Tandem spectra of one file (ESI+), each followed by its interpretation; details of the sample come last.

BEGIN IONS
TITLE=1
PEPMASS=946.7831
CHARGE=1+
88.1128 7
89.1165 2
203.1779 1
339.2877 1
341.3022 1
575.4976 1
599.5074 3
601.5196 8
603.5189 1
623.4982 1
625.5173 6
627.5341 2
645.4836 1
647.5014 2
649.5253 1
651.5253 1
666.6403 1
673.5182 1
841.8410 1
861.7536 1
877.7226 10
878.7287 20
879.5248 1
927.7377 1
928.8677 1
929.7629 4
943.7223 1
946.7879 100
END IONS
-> The ion is C61H104NO6+. Likely class: Glycerolipids. Confidence 0.93. Observed at 610 s.
Peak assignments: 601.5196 C39H69O4+; 625.5173 C41H69O4+; 627.5341 C41H71O4+; 647.5014 C43H67O4+; 673.5182 C45H69O4+; 877.7226 C56H95NO6+•; 878.7287 C56H96NO6+ (C5H8 lost); 929.7629 C61H101O6+ (NH3 lost); 946.7879 precursor

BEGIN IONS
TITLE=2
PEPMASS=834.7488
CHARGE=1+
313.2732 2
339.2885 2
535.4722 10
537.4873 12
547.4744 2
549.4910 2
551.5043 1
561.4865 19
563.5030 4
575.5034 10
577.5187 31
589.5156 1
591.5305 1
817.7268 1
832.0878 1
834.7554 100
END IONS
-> Ion C52H100NO6+, likely [M+NH4]+ of C52H96O6; structure open. Confidence 0.98. Observed at 617 s.
Peak assignments: 313.2732 C19H37O3+; 339.2885 C21H39O3+; 535.4722 C34H63O4+; 537.4873 C34H65O4+; 547.4744 C35H63O4+; 549.4910 C35H65O4+; 561.4865 C36H65O4+; 563.5030 C36H67O4+; 575.5034 C37H67O4+; 577.5187 C37H69O4+; 834.7554 precursor

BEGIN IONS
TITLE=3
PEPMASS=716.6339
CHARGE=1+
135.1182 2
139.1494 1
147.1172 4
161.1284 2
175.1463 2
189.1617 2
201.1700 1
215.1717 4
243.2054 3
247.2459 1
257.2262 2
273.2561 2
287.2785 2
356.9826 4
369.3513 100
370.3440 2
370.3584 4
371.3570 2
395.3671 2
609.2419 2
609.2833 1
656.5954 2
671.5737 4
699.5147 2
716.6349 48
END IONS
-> CE 22:5, C49H78O2, [M+NH4]+; cholesteryl ester by its class-specific fragments. Observed at 640 s.
Peak assignments: 369.3513 C27H45+; 716.6349 precursor

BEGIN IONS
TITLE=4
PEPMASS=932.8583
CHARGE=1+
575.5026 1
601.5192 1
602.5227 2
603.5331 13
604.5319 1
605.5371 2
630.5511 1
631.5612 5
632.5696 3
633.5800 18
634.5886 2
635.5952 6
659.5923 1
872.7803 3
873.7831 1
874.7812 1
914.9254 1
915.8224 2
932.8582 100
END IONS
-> [M+NH4]+ of C59H110O6. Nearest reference: TG 56:2; the fit is partial. Only the total of carbons and double bonds is known. Class: triacylglycerol. Observed at 653 s.
Peak assignments: 575.5026 C37H67O4+; 603.5331 C39H71O4+; 633.5800 C41H77O4+; 635.5952 C41H79O4+; 932.8582 precursor

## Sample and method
Sample origin: Homo sapiens
Clinical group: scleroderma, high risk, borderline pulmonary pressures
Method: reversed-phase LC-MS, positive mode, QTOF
Material: plasma
Treatment: peak exercise
Title: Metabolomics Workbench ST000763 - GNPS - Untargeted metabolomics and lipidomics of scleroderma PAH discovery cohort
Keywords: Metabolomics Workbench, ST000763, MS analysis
